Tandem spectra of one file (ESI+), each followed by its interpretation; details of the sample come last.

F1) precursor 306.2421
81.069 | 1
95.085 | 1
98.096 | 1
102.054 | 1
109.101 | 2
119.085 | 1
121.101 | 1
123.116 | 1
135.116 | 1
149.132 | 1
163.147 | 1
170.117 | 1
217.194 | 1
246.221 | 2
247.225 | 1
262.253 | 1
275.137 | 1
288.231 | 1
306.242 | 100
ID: The ion is C19H32NO2+. Confidence 0.99. RT = 5.8 min.
Peak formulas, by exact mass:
306.242 = precursor
288.231 = C19H30NO+
246.221 = C17H28N+
217.194 = C16H25+
170.117 = C9H16NO2+
163.147 = C12H19+
149.132 = C11H17+
135.116 = C10H15+
123.116 = C9H15+
121.101 = C9H13+
119.085 = C9H11+
109.101 = C8H13+
102.054 = C4H8NO2+
98.096 = C6H12N+
95.085 = C7H11+
81.069 = C6H9+

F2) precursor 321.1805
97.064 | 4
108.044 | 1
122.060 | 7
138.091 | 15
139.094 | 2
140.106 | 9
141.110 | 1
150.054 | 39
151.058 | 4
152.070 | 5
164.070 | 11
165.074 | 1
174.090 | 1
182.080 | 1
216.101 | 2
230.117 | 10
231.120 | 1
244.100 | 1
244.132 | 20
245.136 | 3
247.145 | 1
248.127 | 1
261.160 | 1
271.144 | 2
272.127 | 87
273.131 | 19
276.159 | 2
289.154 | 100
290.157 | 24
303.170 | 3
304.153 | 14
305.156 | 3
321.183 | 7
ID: Ion C17H25N2O4+, likely [M+H]+ of C17H24N2O4; structure open. Confidence 0.86. RT = 5.9 min.
Peak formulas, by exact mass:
321.183 = precursor
304.153 = C17H22NO4+
289.154 = C16H21N2O3+
272.127 = C16H18NO3+
244.132 = C15H18NO2+
230.117 = C14H16NO2+
164.070 = C9H10NO2+
152.070 = C8H10NO2+
150.054 = C8H8NO2+
140.106 = C8H14NO+
138.091 = C8H12NO+
122.060 = C7H8NO+
97.064 = C6H9O+

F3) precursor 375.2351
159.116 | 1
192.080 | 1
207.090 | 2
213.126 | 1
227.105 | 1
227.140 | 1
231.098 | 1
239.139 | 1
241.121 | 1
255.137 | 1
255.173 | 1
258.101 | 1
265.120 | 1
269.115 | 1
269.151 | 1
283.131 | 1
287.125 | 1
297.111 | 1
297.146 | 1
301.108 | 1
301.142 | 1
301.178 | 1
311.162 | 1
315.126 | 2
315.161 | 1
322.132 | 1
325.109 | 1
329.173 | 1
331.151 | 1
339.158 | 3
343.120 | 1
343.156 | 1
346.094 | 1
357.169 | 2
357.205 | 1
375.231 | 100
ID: Not annotated. RT = 6.1 min

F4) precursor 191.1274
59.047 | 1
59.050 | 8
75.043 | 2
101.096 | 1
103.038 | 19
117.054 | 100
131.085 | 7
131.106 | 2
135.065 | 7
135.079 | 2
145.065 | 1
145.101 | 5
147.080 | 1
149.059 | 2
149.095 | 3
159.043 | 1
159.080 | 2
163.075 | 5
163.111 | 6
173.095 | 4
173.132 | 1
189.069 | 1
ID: Ion C9H19O4+, likely [M+H]+ of C9H18O4; structure open. Confidence 0.94. RT = 6.1 min.
Peak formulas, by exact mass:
135.065 = C5H11O4+
117.054 = C5H9O3+
103.038 = C4H7O3+
59.050 = C3H7O+

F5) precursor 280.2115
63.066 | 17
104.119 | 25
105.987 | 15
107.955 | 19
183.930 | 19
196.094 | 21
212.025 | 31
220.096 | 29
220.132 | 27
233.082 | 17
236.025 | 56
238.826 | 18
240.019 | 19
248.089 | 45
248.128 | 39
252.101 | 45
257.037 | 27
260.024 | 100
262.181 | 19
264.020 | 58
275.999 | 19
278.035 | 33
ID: Unassigned. RT = 6.3 min

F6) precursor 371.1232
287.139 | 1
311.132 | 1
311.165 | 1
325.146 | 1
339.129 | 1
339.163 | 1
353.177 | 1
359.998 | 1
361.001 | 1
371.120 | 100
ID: Unknown. RT = 6.5 min

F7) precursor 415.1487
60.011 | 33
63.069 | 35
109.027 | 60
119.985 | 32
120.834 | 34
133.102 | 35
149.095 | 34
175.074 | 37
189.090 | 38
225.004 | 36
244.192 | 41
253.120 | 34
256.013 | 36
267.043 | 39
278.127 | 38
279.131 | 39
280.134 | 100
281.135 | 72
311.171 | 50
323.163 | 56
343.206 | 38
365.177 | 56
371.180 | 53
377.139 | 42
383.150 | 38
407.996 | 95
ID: Unassigned. RT = 6.8 min

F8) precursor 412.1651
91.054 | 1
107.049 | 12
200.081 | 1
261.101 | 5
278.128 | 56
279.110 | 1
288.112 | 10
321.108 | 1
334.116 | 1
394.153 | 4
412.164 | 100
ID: Putatively Coelenteramide (C25H21N3O3, [M+H]+): O=C(Cc1ccc(O)cc1)Nc1ncc(-c2ccc(O)cc2)nc1Cc1ccccc1 No standard was run, so an isomer is possible. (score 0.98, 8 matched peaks). RT = 6.8 min.
Peak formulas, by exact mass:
412.164 = precursor
394.153 = C25H20N3O2+
334.116 = C19H16N3O3+ from *Cc1nc(-c2ccc(O)cc2)cnc1NC(=O)Cc1ccc(O)cc1
288.112 = C18H14N3O+
278.128 = C17H16N3O+ from *Nc1ncc(-c2ccc(O)cc2)nc1Cc1ccccc1
261.101 = C17H13N2O+ from *c1ncc(-c2ccc(O)cc2)nc1Cc1ccccc1
200.081 = C11H10N3O+
107.049 = C7H7O+ hydroxybenzyl
91.054 = C7H7+ benzyl/tropylium

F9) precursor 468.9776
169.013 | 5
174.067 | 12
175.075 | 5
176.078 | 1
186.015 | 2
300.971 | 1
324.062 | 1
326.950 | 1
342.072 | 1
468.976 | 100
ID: Not annotated. RT = 7.0 min

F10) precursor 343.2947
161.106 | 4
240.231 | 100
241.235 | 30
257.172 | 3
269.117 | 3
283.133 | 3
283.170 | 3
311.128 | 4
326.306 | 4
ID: The ion is C19H39N2O3+. Class: Carboxylic acids and derivatives. Confidence 1.00. RT = 7.5 min.
Peak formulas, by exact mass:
240.231 = C15H30NO+

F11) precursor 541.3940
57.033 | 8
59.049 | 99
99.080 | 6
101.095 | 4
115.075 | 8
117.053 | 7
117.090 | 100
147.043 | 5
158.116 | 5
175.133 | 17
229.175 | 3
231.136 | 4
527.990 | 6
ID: Putatively PPG (9) (C27H56O10, [M+H]+): O(CC(C)OCC(C)O)C(C)COC(C)COC(C)COC(C)COC(C)COC(C)COC(C)CO. (Organooxygen compounds). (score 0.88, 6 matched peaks). RT = 7.8 min.
Peak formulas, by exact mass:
175.133 = C9H19O3+
117.090 = C6H13O2+
115.075 = C6H11O2+
101.095 = C6H13O+
99.080 = C6H11O+
59.049 = C3H7O+
57.033 = C3H5O+

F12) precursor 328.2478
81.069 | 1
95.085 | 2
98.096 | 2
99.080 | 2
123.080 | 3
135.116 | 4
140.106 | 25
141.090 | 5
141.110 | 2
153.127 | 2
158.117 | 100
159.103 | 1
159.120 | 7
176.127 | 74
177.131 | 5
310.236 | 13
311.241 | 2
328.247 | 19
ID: C18H33NO4, [M+H]+, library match (level 2). SMILES CC(C)CC1NC(=O)CCCCCCCC(C)OC(=O)CC1O. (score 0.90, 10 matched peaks). RT = 7.9 min.
Peak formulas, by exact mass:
328.247 = precursor
310.236 = C18H32NO3+
176.127 = C8H18NO3+
158.117 = C8H16NO2+
140.106 = C8H14NO+
135.116 = C10H15+
123.080 = C8H11O+

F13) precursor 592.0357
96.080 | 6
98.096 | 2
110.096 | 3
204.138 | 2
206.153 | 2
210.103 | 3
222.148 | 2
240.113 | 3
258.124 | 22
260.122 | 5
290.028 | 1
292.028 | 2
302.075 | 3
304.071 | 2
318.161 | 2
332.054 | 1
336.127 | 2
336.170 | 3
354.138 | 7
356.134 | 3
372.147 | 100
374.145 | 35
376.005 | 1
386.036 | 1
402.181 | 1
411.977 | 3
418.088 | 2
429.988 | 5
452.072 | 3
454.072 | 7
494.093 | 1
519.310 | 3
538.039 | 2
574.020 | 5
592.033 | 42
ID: No annotation. RT = 7.9 min

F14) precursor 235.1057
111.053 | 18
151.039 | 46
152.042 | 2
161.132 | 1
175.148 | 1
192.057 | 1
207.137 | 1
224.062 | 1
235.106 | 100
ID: No confident match or formula. RT = 8.9 min

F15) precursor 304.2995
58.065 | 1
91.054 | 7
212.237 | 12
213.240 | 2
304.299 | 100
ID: Benzododecinium, CCCCCCCCCCCC[N+](C)(C)Cc1ccccc1 or a close isomer (C21H38N, [M]+). Class: Benzene and substituted derivatives. Confidence 0.97. RT = 8.9 min.
Chance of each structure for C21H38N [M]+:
0.97 Benzododecinium, CCCCCCCCCCCC[N+](C)(C)Cc1ccccc1
0.03 other
Peak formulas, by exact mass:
304.299 = precursor
212.237 = C14H30N+
91.054 = C7H7+
58.065 = C3H8N+

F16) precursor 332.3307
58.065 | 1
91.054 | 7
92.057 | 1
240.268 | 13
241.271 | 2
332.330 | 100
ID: Benzyl-dimethyl-tetradecylammonium, CCCCCCCCCCCCCC[N+](C)(C)Cc1ccccc1 or a close isomer (C23H42N, [M]+). Class: Benzene and substituted derivatives. Confidence 0.96. RT = 9.3 min.
Chance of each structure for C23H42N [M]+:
0.96 Benzyl-dimethyl-tetradecylammonium, CCCCCCCCCCCCCC[N+](C)(C)Cc1ccccc1
0.04 other
Peak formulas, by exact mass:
332.330 = precursor
240.268 = C16H34N+
91.054 = C7H7+
58.065 = C3H8N+

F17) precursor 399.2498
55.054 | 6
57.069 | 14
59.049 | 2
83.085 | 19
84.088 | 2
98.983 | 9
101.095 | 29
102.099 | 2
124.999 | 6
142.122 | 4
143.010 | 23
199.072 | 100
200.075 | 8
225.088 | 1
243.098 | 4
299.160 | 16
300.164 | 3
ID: Level 2: Tri(butoxyethyl)phosphate | C18H39O7P | [M+H]+ | C(CCC)OCCOP(=O)(OCCOCCCC)OCCOCCCC. Belongs to Organic acids and derivatives / Organic phosphoric acids and derivatives. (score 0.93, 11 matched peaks). RT = 9.6 min.
Peak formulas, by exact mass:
299.160 = C12H28O6P+
243.098 = C8H20O6P+
225.088 = C8H18O5P+
199.072 = C6H16O5P+
143.010 = C2H8O5P+
124.999 = C2H6O4P+
101.095 = C6H13O+
98.983 = H4O4P+
83.085 = C6H11+
59.049 = C3H7O+
57.069 = C4H9+

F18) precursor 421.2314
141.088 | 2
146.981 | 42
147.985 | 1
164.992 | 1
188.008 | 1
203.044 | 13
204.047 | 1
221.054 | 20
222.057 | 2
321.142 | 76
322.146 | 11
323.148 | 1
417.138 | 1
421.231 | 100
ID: Ion C18H39NaO7P+, likely [M+Na]+ of C18H39O7P; structure open. Class: Organic phosphoric acids and derivatives. Confidence 0.99. RT = 9.6 min.
Chance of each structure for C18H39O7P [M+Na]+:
0.17 Tri(butoxyethyl)phosphate, CCCCOCCOP(=O)(OCCOCCCC)OCCOCCCC
0.83 other
Peak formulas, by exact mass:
421.231 = precursor
321.142 = C12H27NaO6P+
221.054 = C6H15NaO5P+
203.044 = C6H13NaO4P+
146.981 = C2H5NaO4P+

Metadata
Source given for the study: environmental samples
Instrument: LTQ Orbitrap Elite
This injection: latitude and longitude as deposited: 32.63 N, 117.14 W; material: seawater or river water; extract: PPL solid-phase extraction; method: LC-MS/MS positive mode, LTQ Orbitrap Elite; setting: surf zone
Project: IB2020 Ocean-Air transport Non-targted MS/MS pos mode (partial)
